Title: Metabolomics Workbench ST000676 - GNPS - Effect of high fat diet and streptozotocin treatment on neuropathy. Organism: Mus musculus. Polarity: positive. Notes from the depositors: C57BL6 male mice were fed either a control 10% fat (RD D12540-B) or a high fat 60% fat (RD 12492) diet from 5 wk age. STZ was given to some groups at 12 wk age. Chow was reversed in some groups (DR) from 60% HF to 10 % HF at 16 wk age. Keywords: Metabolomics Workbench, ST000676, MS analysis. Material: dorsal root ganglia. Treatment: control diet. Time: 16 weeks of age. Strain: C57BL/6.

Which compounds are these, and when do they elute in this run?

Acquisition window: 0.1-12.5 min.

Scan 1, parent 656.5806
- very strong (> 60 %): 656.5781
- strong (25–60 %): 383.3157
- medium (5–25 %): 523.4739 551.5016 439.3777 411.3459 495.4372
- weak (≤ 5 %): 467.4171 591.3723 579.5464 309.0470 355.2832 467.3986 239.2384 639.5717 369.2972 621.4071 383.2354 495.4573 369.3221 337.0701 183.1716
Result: The ion is C39H78NO6+. It comes off at 8.73 min.
Peak assignments: 355.2832 C21H39O4+ | 383.3157 C23H43O4+ | 411.3459 C25H47O4+ | 439.3777 C27H51O4+ | 495.4372 C31H59O4+ | 551.5016 C35H67O4+ | 656.5781 C39H78NO6+ (precursor)

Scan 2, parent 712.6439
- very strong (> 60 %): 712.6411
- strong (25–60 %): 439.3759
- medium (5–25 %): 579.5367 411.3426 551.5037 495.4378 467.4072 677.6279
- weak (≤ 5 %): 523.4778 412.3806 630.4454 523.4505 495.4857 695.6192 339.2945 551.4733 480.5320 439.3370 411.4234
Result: The ion is C43H86NO6+. Likely class: Glycerolipids. It comes off at 9.49 min.
Peak assignments: 412.3806 C25H50NO3+ | 439.3759 C27H51O4+ | 467.4072 C29H55O4+ | 495.4378 C31H59O4+ | 551.5037 C35H67O4+ | 712.6411 C43H86NO6+ (precursor)

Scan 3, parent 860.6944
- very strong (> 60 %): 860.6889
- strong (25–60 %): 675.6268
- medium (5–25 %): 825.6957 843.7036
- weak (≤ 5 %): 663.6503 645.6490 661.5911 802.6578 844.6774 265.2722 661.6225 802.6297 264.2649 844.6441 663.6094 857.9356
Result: [M+Na]+ of HexCer 44:2;O2, C50H95NO8. This ion alone may not settle the call. It comes off at 8.39 min.
Peak assignments: 645.6490 C42H86NaO2+ | 860.6889 C50H95NNaO8+ (precursor)

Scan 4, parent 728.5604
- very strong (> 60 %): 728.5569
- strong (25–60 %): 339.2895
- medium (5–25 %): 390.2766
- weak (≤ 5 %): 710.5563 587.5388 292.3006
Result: [M+H]+ of PE O-36:3, C41H78NO7P. It comes off at 10.67 min.
Peak assignments: 339.2895 C21H39O3+ | 728.5569 C41H79NO7P+ (precursor)

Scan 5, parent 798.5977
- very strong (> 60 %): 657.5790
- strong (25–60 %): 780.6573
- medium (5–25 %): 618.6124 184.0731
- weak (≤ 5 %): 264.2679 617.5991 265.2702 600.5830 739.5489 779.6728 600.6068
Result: The ion is C45H85NO8P+. Likely class: Glycerophospholipids. It comes off at 7.63 min.
Peak assignments: 184.0731 C5H15NO4P+ | 264.2679 C18H34N+ | 657.5790 C43H77O4+

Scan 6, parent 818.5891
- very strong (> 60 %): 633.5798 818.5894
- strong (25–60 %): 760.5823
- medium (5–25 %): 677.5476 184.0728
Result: Ion C44H85NO10P+, likely [M+H]+ of C44H84NO10P; structure open. Likely class: Glycerophospholipids. It comes off at 6.99 min.
Peak assignments: 184.0728 C5H15NO4P+ | 633.5798 C41H77O4+ | 677.5476 C38H78O7P+ | 760.5823 C42H83NO8P+ loss of C2H2O2 | 818.5894 C44H85NO10P+ (precursor)

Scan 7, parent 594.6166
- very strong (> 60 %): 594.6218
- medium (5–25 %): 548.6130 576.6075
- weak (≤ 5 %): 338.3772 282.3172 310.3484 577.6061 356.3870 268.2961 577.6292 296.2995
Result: Ion C39H80NO2+, likely [M+H]+ of C39H79NO2; structure open. Likely class: Carboxylic acids and derivatives. It comes off at 9.82 min.
Peak assignments: 310.3484 C21H44N+ | 338.3772 C23H48N+ | 356.3870 C23H50NO+ | 548.6130 C38H78N+ loss of CH2O2 | 576.6075 C39H78NO+ loss of H2O | 594.6218 C39H80NO2+ (precursor)

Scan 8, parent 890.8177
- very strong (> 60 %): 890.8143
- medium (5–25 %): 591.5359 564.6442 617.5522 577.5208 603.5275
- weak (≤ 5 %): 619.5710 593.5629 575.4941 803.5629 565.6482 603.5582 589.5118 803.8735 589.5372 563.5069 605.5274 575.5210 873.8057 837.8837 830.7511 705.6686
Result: The ion is C56H108NO6+. Likely class: Glycerolipids. It comes off at 10.77 min.
Peak assignments: 564.6442 C39H82N+ | 575.5210 C34H71O6+ | 577.5208 C37H69O4+ | 589.5372 C35H73O6+ | 591.5359 C38H71O4+ | 617.5522 C40H73O4+ | 890.8143 C56H108NO6+ (precursor)

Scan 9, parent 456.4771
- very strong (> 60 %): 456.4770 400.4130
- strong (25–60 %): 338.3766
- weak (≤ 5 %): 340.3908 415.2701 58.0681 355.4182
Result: The ion is C29H62NO2+. It comes off at 8.63 min.
Peak assignments: 338.3766 C23H48N+ | 400.4130 C25H54NO2+ loss of C4H8 | 456.4770 C29H62NO2+ (precursor)

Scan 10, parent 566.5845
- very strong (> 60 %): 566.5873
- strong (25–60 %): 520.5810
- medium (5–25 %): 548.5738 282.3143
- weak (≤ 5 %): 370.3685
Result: Ion C37H76NO2+, likely [M+H]+ of C37H75NO2; structure open. It comes off at 9.45 min.
Peak assignments: 282.3143 C19H40N+ | 520.5810 C36H74N+ loss of CH2O2 | 548.5738 C37H74NO+ loss of H2O | 566.5873 C37H76NO2+ (precursor)

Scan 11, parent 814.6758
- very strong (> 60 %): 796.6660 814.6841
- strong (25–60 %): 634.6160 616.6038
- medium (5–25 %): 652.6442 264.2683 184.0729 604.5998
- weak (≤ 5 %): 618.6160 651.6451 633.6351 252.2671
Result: Ion C47H92NO9+; neutral C47H91NO9, RDBE 3; structure open. It comes off at 8.01 min.
Peak assignments: 264.2683 C18H34N+ | 604.5998 C40H78NO2+ | 616.6038 C41H78NO2+ | 634.6160 C41H80NO3+ | 796.6660 C47H90NO8+ loss of H2O | 814.6841 C47H92NO9+ (precursor)

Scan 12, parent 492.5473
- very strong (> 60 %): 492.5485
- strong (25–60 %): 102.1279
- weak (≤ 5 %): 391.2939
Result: The ion is C34H70N+. It comes off at 9.44 min.
Peak assignments: 102.1279 C6H16N+ | 492.5485 C34H70N+ (precursor)

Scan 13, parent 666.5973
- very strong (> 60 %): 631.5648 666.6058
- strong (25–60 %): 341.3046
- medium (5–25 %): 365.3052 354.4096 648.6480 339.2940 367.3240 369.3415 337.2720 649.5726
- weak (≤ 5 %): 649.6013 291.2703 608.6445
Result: Ion C41H80NO5+, likely [M+NH4]+ of C41H76O5; structure open. Likely class: Glycerolipids. It comes off at 8.55 min.
Peak assignments: 337.2720 C21H37O3+ | 341.3046 C21H41O3+ | 354.4096 C24H52N+ | 365.3052 C23H41O3+ | 631.5648 C41H75O4+ loss of H2O + NH3 | 649.5726 C41H77O5+ loss of NH3 | 666.6058 C41H80NO5+ (precursor)

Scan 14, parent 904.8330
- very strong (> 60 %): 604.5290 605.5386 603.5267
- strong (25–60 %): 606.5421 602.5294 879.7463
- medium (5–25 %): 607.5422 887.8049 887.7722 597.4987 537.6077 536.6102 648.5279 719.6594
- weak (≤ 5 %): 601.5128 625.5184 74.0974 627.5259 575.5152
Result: The ion is C57H110NO6+. It comes off at 10.39 min.
Peak assignments: 536.6102 C37H78N+ | 602.5294 C39H70O4+• | 604.5290 C38H70NO4+ | 605.5386 C38H71NO4+• | 606.5421 C38H72NO4+ | 887.8049 C57H107O6+ loss of NH3

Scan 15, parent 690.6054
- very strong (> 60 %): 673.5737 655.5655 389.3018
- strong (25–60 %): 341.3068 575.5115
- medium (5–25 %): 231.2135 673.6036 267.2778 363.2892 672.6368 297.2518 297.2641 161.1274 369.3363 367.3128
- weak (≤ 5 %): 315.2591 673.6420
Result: The ion is C43H80NO5+. Likely class: Glycerolipids. It comes off at 8.47 min.
Peak assignments: 363.2892 C23H39O3+ | 369.3363 C23H45O3+ | 655.5655 C43H75O4+ loss of H2O + NH3 | 673.5737 C43H77O5+ loss of NH3 | 673.6036 C43H79NO4+•

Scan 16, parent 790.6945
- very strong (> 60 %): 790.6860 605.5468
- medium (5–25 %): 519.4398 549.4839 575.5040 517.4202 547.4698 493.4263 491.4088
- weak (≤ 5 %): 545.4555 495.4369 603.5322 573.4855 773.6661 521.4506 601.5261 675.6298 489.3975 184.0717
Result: Ion C49H92NO6+, likely [M+NH4]+ of C49H88O6; structure open. Likely class: Glycerolipids. It comes off at 9.66 min.
Peak assignments: 491.4088 C31H55O4+ | 493.4263 C31H57O4+ | 519.4398 C33H59O4+ | 545.4555 C35H61O4+ | 547.4698 C35H63O4+ | 549.4839 C35H65O4+ | 573.4855 C37H65O4+ | 575.5040 C37H67O4+ | 603.5322 C39H71O4+ | 605.5468 C39H73O4+ | 790.6860 C49H92NO6+ (precursor)

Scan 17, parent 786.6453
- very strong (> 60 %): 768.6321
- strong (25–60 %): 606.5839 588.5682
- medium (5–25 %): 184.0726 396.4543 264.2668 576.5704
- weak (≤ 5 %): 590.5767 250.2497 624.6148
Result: Ion C45H88NO9+, likely [M+H]+ of C45H87NO9; structure open. Likely class: Fatty Acyls. It comes off at 7.50 min.
Peak assignments: 184.0726 C9H12O4+• | 264.2668 C18H34N+ | 396.4543 C27H58N+ | 576.5704 C38H74NO2+ | 588.5682 C39H74NO2+ | 606.5839 C39H76NO3+ | 768.6321 C45H86NO8+ loss of H2O

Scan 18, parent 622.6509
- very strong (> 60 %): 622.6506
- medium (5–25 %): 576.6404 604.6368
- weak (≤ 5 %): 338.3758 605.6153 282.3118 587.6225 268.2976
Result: Ion C41H84NO2+, likely [M+H]+ of C41H83NO2; structure open. It comes off at 10.12 min.
Peak assignments: 338.3758 C23H48N+ | 576.6404 C40H82N+ loss of CH2O2 | 604.6368 C41H82NO+ loss of H2O | 622.6506 C41H84NO2+ (precursor)

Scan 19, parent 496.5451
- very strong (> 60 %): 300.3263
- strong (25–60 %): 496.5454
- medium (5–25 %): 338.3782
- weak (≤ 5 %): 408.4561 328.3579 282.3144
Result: The ion is C33H70NO+. It comes off at 10.45 min.
Peak assignments: 300.3263 C19H42NO+ | 328.3579 C21H46NO+ | 338.3782 C23H48N+ | 408.4561 C28H58N+ loss of C5H12O | 496.5454 C33H70NO+ (precursor)

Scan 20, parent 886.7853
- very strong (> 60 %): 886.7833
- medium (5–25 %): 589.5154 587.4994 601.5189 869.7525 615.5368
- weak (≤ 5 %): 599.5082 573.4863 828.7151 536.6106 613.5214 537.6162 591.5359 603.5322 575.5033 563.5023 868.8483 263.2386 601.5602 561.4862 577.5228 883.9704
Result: The ion is C56H104NO6+. It comes off at 10.34 min.
Peak assignments: 536.6106 C37H78N+ | 561.4862 C36H65O4+ | 563.5023 C36H67O4+ | 573.4863 C37H65O4+ | 575.5033 C37H67O4+ | 587.4994 C38H67O4+ | 589.5154 C38H69O4+ | 591.5359 C38H71O4+ | 601.5189 C39H69O4+ | 603.5322 C39H71O4+ | 613.5214 C40H69O4+ | 615.5368 C40H71O4+ | 828.7151 C53H96O6+• | 869.7525 C56H101O6+ loss of NH3 | 886.7833 C56H104NO6+ (precursor)

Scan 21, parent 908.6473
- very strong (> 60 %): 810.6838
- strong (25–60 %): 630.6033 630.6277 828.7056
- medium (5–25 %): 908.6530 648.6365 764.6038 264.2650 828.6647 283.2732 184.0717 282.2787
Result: Ion C48H94NO12S+, likely [M+H]+ of C48H93NO12S; structure open. Likely class: Sphingolipids. It comes off at 7.21 min.
Peak assignments: 282.2787 C18H36NO+ | 810.6838 C48H92NO8+ loss of H2O4S | 908.6530 C48H94NO12S+ (precursor)

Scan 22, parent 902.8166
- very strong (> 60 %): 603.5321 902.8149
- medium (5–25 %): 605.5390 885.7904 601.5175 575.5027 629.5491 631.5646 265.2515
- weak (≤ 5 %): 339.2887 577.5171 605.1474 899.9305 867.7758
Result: The ion is C57H108NO6+. It comes off at 10.60 min.
Peak assignments: 265.2515 C18H33O+ | 339.2887 C21H39O3+ | 575.5027 C37H67O4+ | 601.5175 C39H69O4+ | 603.5321 C39H71O4+ | 605.5390 C38H71NO4+• | 629.5491 C41H73O4+ | 631.5646 C41H75O4+ | 885.7904 C57H105O6+ loss of NH3 | 902.8149 C57H108NO6+ (precursor)

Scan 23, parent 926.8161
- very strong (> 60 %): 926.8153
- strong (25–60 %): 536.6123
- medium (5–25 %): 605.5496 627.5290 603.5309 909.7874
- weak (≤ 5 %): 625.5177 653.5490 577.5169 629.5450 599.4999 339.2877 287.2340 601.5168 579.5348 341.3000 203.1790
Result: The ion is C59H108NO6+. Likely class: Glycerolipids. It comes off at 10.56 min.
Peak assignments: 339.2877 C21H39O3+ | 536.6123 C37H78N+ | 577.5169 C37H69O4+ | 599.4999 C39H67O4+ | 603.5309 C39H71O4+ | 605.5496 C39H73O4+ | 625.5177 C41H69O4+ | 653.5490 C43H73O4+ | 909.7874 C59H105O6+ loss of NH3 | 926.8153 C59H108NO6+ (precursor)

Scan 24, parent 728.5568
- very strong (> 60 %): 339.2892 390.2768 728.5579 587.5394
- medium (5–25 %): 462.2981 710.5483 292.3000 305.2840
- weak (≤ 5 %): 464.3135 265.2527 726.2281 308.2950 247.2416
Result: The ion is C41H79NO7P+. It comes off at 7.19 min.
Peak assignments: 265.2527 C18H33O+ | 292.3000 C20H38N+ | 305.2840 C21H37O+ | 339.2892 C21H39O3+ | 462.2981 C23H45NO6P+ | 464.3135 C23H47NO6P+ | 587.5394 C39H71O3+ | 710.5483 C41H77NO6P+ loss of H2O | 728.5579 C41H79NO7P+ (precursor)

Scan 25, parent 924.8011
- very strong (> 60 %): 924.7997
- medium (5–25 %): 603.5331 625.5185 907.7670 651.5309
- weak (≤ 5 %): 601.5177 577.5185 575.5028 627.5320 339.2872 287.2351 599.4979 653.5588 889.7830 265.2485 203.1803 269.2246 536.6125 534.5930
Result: The ion is C59H106NO6+. It comes off at 10.35 min.
Peak assignments: 287.2351 C20H31O+ | 339.2872 C21H39O3+ | 575.5028 C37H67O4+ | 577.5185 C37H69O4+ | 601.5177 C39H69O4+ | 603.5331 C39H71O4+ | 625.5185 C41H69O4+ | 627.5320 C41H71O4+ | 651.5309 C43H71O4+ | 924.7997 C59H106NO6+ (precursor)

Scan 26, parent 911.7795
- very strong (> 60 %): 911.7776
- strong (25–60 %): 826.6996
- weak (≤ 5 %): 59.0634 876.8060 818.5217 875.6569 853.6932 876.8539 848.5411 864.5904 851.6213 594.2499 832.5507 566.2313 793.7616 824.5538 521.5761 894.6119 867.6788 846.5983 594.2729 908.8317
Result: The ion is C57H103N2O6+. This ion alone may not settle the call. It comes off at 10.05 min.
Peak assignments: 826.6996 C53H94O6+• | 911.7776 C57H103N2O6+ (precursor)
